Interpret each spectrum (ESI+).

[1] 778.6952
strong (>30%): 95.0855 [C7H11+] 109.1011 [C8H13+] 479.4093 [C30H55O4+] 493.4244 [C31H57O4+] 507.4403 [C32H59O4+] 521.4563 [C33H61O4+] 522.5236 [C34H68NO2+] 533.4558 [C34H61O4+] 535.4710 [C34H63O4+]
medium (5-30%): 97.1012 [C7H13+] 111.1167 [C8H15+] 121.1011 [C9H13+] 123.1167 [C9H15+] 135.1167 [C10H15+] 137.1323 [C10H17+] 149.1323 [C11H17+] 219.2103 [C16H27+] 237.2212 [C16H29O+] 251.2368 [C17H31O+] 265.2523 [C18H33O+] 266.2839 [C18H36N+] 284.2945 [C18H38NO+] 285.2417 [C17H33O3+] 302.3052 [C18H40NO2+] 481.4241 [C30H57O4+] 504.5128 [C34H66NO+] 505.4242 [C32H57O4+] 519.4402 [C33H59O4+] 523.4707 [C33H63O4+] 540.5347 [C34H70NO3+] 547.4720 [C35H63O4+] 561.4871 [C36H65O4+] 575.5026 [C37H67O4+] 589.5197 [C38H69O4+] 603.5350 [C39H71O4+] 760.7516
ID: The ion is C48H92NO6+. (p = 1.00). Observed at 68.5 min.

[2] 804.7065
strong (>30%): 184.0731 [C9H12O4+•] 284.2946 [C18H38NO+] 522.5234 [C34H68NO2+]
medium (5-30%): 95.0855 [C7H11+] 97.1011 [C7H13+] 109.1012 [C8H13+] 121.1011 [C9H13+] 123.1167 [C9H15+] 135.1167 [C10H15+] 149.1326 [C11H17+] 256.2635 [C16H34NO+] 266.2840 [C18H36N+] 302.3050 [C18H40NO2+] 311.2574 [C19H35O3+] 504.5129 [C34H66NO+] 505.4243 [C32H57O4+] 507.4407 [C32H59O4+] 519.4411 [C33H59O4+] 521.5150 533.4554 [C34H61O4+] 540.5344 [C34H70NO3+] 547.4726 [C35H63O4+] 559.4702 [C36H63O4+] 561.4874 [C36H65O4+] 786.7657
weak (<5%): 107.0856 111.1169 [C8H15+] 137.1324 163.1473 [C12H19+] 237.2220 [C16H29O+] 265.2523 [C18H33O+] 339.2895 535.4731 548.5309 575.5059 603.5364 [C39H71O4+]
ID: Formula only (level 4): ion C50H94NO6+; adduct uncertain. Observed at 68.8 min.

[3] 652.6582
strong (>30%): 310.3100 [C20H40NO+] 328.3204 [C20H42NO2+] 368.3882 [C24H50NO+] 652.6517
medium (5-30%): 282.2788 300.2892 396.4189 634.6470 [C42H84NO2+]
weak (<5%): 95.0853 [C7H11+] 97.1010 [C7H13+] 280.2987 [C19H38N+] 292.2999 [C20H38N+] 293.2836 [C20H37O+] 298.3098 [C19H40NO+] 324.3590 616.6351 [C42H82NO+]
ID: Level 3: related to Cer 44:1;O2, with -C2H2 (-26.0157 Da). So [M+H]+ of C42H85NO3. The link is tentative. Observed at 68.5 min.

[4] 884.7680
strong (>30%): 93.0699 [C7H9+] 95.0855 [C7H11+] 97.1012 [C7H13+] 107.0855 [C8H11+] 109.1011 [C8H13+] 121.1011 [C9H13+] 123.1168 [C9H15+] 135.1167 [C10H15+] 149.1324 [C11H17+] 184.0732 [C9H12O4+•]
medium (5-30%): 91.0543 [C7H7+] 97.0649 105.0699 [C8H9+] 111.0802 [C7H11O+] 111.1169 [C8H15+] 119.0854 [C9H11+] 131.0854 [C10H11+] 133.1013 [C10H13+] 137.1324 [C10H17+] 145.1012 [C11H13+] 147.1165 [C11H15+] 151.1482 [C11H19+] 159.1169 [C12H15+] 161.1319 [C12H17+] 163.1479 173.1325 [C13H17+] 177.1637 191.1793 219.2103 237.2209 257.2258 265.2521 [C18H33O+] 311.2578 325.2733 [C20H37O3+] 339.2892 [C21H39O3+] 575.5018
ID: C56H98O6, [M+NH4]+: TG 53:5 or an isomer (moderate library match). Sum composition; the individual chains are not resolved. Observed at 70.2 min.

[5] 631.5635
strong (>30%): 95.0855 [C7H11+] 97.1012 [C7H13+] 109.1012 [C8H13+] 121.1011 [C9H13+] 135.1167 [C10H15+] 631.5660 [precursor]
medium (5-30%): 93.0699 [C7H9+] 107.0855 [C8H11+] 111.1168 [C8H15+] 123.1168 [C9H15+] 137.1323 [C10H17+] 149.1324 [C11H17+] 151.1479 [C11H19+] 163.1480 [C12H19+] 165.1636 [C12H21+] 247.2418 [C18H31+] 265.2524 [C18H33O+] 275.2732 [C20H35+] 293.2838 [C20H37O+]
weak (<5%): 91.0540 97.0648 99.0804 [C6H11O+] 111.0804 [C7H11O+] 113.0959 [C7H13O+] 125.0961 125.1323 [C9H17+] 127.1117 139.1117 [C9H15O+] 153.1271 [C10H17O+] 167.1425 177.1636 [C13H21+] 179.1795 191.1791 [C14H23+] 193.1952 205.1956 291.2684 [C20H35O+]
ID: The ion is C41H75O4+. Class: Glycerolipids. (p = 0.99). Observed at 72.2 min.

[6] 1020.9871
strong (>30%): 663.6276 [C43H83O4+] 719.6900 [C47H91O4+]
medium (5-30%): 95.0855 [C7H11+] 97.1012 [C7H13+] 109.1012 [C8H13+] 123.1177 [C9H15+] 137.1330 [C10H17+]
weak (<5%): 111.1169 136.1535 150.8269 177.0564 217.1219 267.2675 332.7568 610.1188 757.1796 928.8863 1003.0337
ID: [M+NH4]+ of TG 62:0, C65H126O6 (rule-based lipid annotation). Observed at 75.6 min.

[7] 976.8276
strong (>30%): 91.0542 [C7H7+] 93.0698 [C7H9+] 95.0855 [C7H11+] 97.1010 [C7H13+] 105.0698 [C8H9+] 107.0854 [C8H11+] 109.1011 [C8H13+] 119.0855 [C9H11+] 121.1011 [C9H13+] 131.0854 [C10H11+] 133.1011 [C10H13+] 135.1167 [C10H15+] 145.1010 [C11H13+] 149.1324 [C11H17+] 205.1946 [C15H25+] 625.5191 [C41H69O4+] 631.5659 [C41H75O4+] 653.5493 [C43H73O4+] 655.5658 [C43H75O4+] 677.5489 [C45H73O4+]
medium (5-30%): 111.1166 [C8H15+] 117.0696 [C9H9+] 123.1168 [C9H15+] 147.1164 [C11H15+] 159.1167 [C12H15+] 161.1325 [C12H17+] 163.1479 [C12H19+] 171.1163 [C13H15+] 173.1324 [C13H17+] 184.0731 265.2522 [C18H33O+] 269.2262 [C20H29+] 271.2423 [C20H31+] 339.2890 [C21H39O3+] 365.3037 [C23H41O3+] 649.5187 [C43H69O4+]
ID: Lipid: TG 60:8 (C63H106O6, [M+NH4]+). Only the total of carbons and double bonds is known. Observed at 71.3 min.

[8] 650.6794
strong (>30%): 632.6706 [C43H86NO+] 650.6777 [precursor]
medium (5-30%): 295.2993 [C20H39O+] 323.3305 [C22H43O+] 326.3413 [C21H44NO+] 340.3564 [C22H46NO+] 354.3724 [C23H48NO+]
weak (<5%): 95.0855 [C7H11+] 97.1010 [C7H13+] 109.1014 [C8H13+] 111.1169 [C8H15+] 121.1019 [C9H13+] 123.1174 [C9H15+] 135.1162 [C10H15+] 149.1329 [C11H17+] 267.2662 268.3004 [C18H38N+] 284.2952 [C18H38NO+] 307.2634 308.3315 312.3250 [C20H42NO+] 320.2654 321.2751 322.3448 333.2792 334.2836 336.3623 351.3590 362.3133 366.3744 368.3869 [C24H50NO+] 373.3098 374.3152 382.4018 [C25H52NO+] 442.3782 535.5847
ID: Ion formula probably C43H88NO2+. (p = 0.61). Observed at 68.1 min.

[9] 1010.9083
strong (>30%): 95.0854 [C7H11+] 97.1011 [C7H13+] 107.0856 [C8H11+] 109.1010 [C8H13+] 121.1009 [C9H13+] 135.1165 [C10H15+] 627.5334 [C41H71O4+] 655.5626 [C43H75O4+] 659.5981 [C43H79O4+] 685.6130 [C45H81O4+] 687.6260 [C45H83O4+] 711.6262 [C47H83O4+]
medium (5-30%): 93.0698 [C7H9+] 105.0699 [C8H9+] 111.1165 [C8H15+] 123.1166 [C9H15+] 133.1013 [C10H13+] 137.1321 [C10H17+] 149.1323 [C11H17+] 151.1487 [C11H19+] 163.1477 [C12H19+] 177.1633 [C13H21+] 205.1943 [C15H25+] 247.2422 [C18H31+] 265.2522 [C18H33O+] 271.2405 [C20H31+] 317.2843 [C22H37O+] 321.3165 [C22H41O+] 339.2887 [C21H39O3+] 349.3500 603.5404 629.5466 [C41H73O4+] 631.5637 [C41H75O4+] 683.5920 709.6157 [C47H81O4+] 713.6379
ID: triacylglycerol; TG 62:5; C65H116O6; [M+NH4]+. Observed at 73.0 min.

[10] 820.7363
strong (>30%): 521.4560 [C33H61O4+] 547.4713 [C35H63O4+] 549.4871 [C35H65O4+] 575.5023 [C37H67O4+]
medium (5-30%): 95.0855 [C7H11+] 97.1011 [C7H13+] 109.1011 [C8H13+] 121.1010 [C9H13+] 123.1168 [C9H15+] 135.1166 [C10H15+] 137.1323 [C10H17+] 149.1322 [C11H17+] 211.2054 [C14H27O+] 219.2107 [C16H27+] 237.2208 [C16H29O+] 239.2363 [C16H31O+] 265.2524 [C18H33O+] 285.2411 [C17H33O3+] 313.2729 [C19H37O3+] 339.2891 [C21H39O3+] 523.4713 [C33H63O4+] 577.5186 [C37H69O4+] 603.5348 [C39H71O4+]
weak (<5%): 93.0699 107.0854 111.0802 111.1169 [C8H15+] 151.1478 163.1481 247.2412 311.2570 [C19H35O3+]
ID: Level 3: TG 48:2 | C51H94O6 | [M+NH4]+. Observed at 70.0 min.

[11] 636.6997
strong (>30%): 636.7025 [precursor]
medium (5-30%): 296.3310 [C20H42N+] 300.3259 [C19H42NO+] 352.3935 [C24H50N+] 356.3885 [C23H50NO+]
weak (<5%): 282.3156 [C19H40N+] 324.3624 [C22H46N+] 328.3575 [C21H46NO+] 338.3780 [C23H48N+] 618.6917 [C43H88N+]
ID: Ion formula probably C43H90NO+. (p = 0.66). Observed at 70.6 min.

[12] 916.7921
strong (>30%): 91.0542 [C7H7+] 95.0855 [C7H11+] 109.1012 [C8H13+] 131.0851 [C10H11+] 184.0730 577.5172 [C37H69O4+] 597.4869 617.5150
medium (5-30%): 93.0698 [C7H9+] 97.1010 [C7H13+] 105.0699 [C8H9+] 107.0856 [C8H11+] 113.0960 [C7H13O+] 117.0698 [C9H9+] 119.0856 [C9H11+] 121.1010 [C9H13+] 123.1166 [C9H15+] 133.1008 [C10H13+] 135.1163 [C10H15+] 143.0853 145.1009 [C11H13+] 147.1160 [C11H15+] 149.1323 [C11H17+] 159.1169 [C12H15+] 161.1320 [C12H17+] 171.1156 173.1325 [C13H17+] 175.1474 [C13H19+] 201.1637 265.2526 [C18H33O+] 305.2475 [C20H33O2+] 339.2893 [C21H39O3+] 603.5288 623.5018 643.5262 [C41H71O5+] 829.5598
ID: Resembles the [M+NH4]+ spectrum of TG 54:4 (m/z 900.8015); the precursor differs by +O. So [M+NH4]+ of C57H102O7. The formula is firmer than the structure. Observed at 68.3 min.

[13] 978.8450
strong (>30%): 93.0699 [C7H9+] 95.0855 [C7H11+] 107.0855 [C8H11+] 109.1011 [C8H13+] 121.1011 [C9H13+] 135.1167 [C10H15+] 205.1948 [C15H25+] 339.2891 [C21H39O3+] 627.5342 [C41H71O4+] 655.5659 [C43H75O4+] 679.5657 [C45H75O4+]
medium (5-30%): 91.0543 [C7H7+] 97.1012 [C7H13+] 105.0699 [C8H9+] 117.0699 [C9H9+] 119.0855 [C9H11+] 123.1168 [C9H15+] 131.0854 [C10H11+] 133.1011 [C10H13+] 145.1010 [C11H13+] 147.1167 [C11H15+] 149.1323 [C11H17+] 159.1167 [C12H15+] 163.1481 [C12H19+] 173.1322 [C13H17+] 177.1637 [C13H21+] 184.0732 [C9H12O4+•] 265.2524 [C18H33O+] 271.2419 [C20H31+] 289.2522 [C20H33O+] 299.2729 [C22H35+] 317.2838 [C22H37O+] 391.3203 [C25H43O3+] 608.6693 [C41H86NO+] 609.6735 653.5521 [C43H73O4+]
ID: The ion is C63H112NO6+. (p = 1.00). Observed at 71.6 min.

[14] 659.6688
strong (>30%): 95.0855 [C7H11+] 97.1011 [C7H13+] 109.1011 [C8H13+] 111.1169 [C8H15+] 113.0596 [C6H9O2+] 121.1010 [C9H13+] 123.1167 [C9H15+] 137.1322 [C10H17+] 151.1480 [C11H19+] 155.1064 [C9H15O2+] 659.6738 [precursor]
medium (5-30%): 107.0856 [C8H11+] 111.0805 [C7H11O+] 123.0804 [C8H11O+] 125.1323 [C9H17+] 127.0752 [C7H11O2+] 135.1165 [C10H15+] 137.0959 [C9H13O+] 139.1112 [C9H15O+] 141.0908 [C8H13O2+] 149.1322 [C11H17+] 151.1116 [C10H15O+] 161.1320 [C12H17+] 163.1482 [C12H19+] 165.1266 [C11H17O+] 165.1636 [C12H21+] 169.1223 [C10H17O2+] 175.1471 [C13H19+] 179.1426 [C12H19O+] 179.1793 [C13H23+] 183.1380 [C11H19O2+] 193.1585 [C13H21O+] 193.1944 [C14H25+] 197.1538 [C12H21O2+] 221.1898 [C15H25O+] 641.6615 [C45H85O+]
ID: Level 4: C45H87O2+. Observed at 68.0 min.

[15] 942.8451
strong (>30%): 95.0855 [C7H11+] 109.1011 [C8H13+] 121.1011 [C9H13+] 618.5538 630.5516 643.5651 [C42H75O4+] 644.5689
medium (5-30%): 93.0703 [C7H9+] 96.0891 97.1012 [C7H13+] 107.0853 [C8H11+] 111.1173 [C8H15+] 123.1167 [C9H15+] 135.1170 [C10H15+] 137.1325 [C10H17+] 149.1322 [C11H17+] 163.1474 [C12H19+] 247.2404 [C18H31+] 265.2525 [C18H33O+] 266.2552 339.2888 [C21H39O3+] 590.5258 591.5401 592.5358 603.5384 604.5377 616.5301 [C39H70NO4+] 617.5490 [C40H73O4+] 629.5566 632.5525 646.5859 [C42H78O4+•] 656.5632 [C42H74NO4+] 658.5812 670.5932 672.6047 805.7189
ID: triacylglycerol; TG 57:4; C60H108O6; [M+NH4]+. Sum composition; the individual chains are not resolved. Observed at 72.0 min.

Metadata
Organism or sample type: Homo sapiens
Instrument: LTQ Orbitrap Velos
Method: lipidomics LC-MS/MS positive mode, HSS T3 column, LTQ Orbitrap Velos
Material: primary human airway epithelial cells
Time: 0 h
Treatment: icMERS-CoV infection
Dataset: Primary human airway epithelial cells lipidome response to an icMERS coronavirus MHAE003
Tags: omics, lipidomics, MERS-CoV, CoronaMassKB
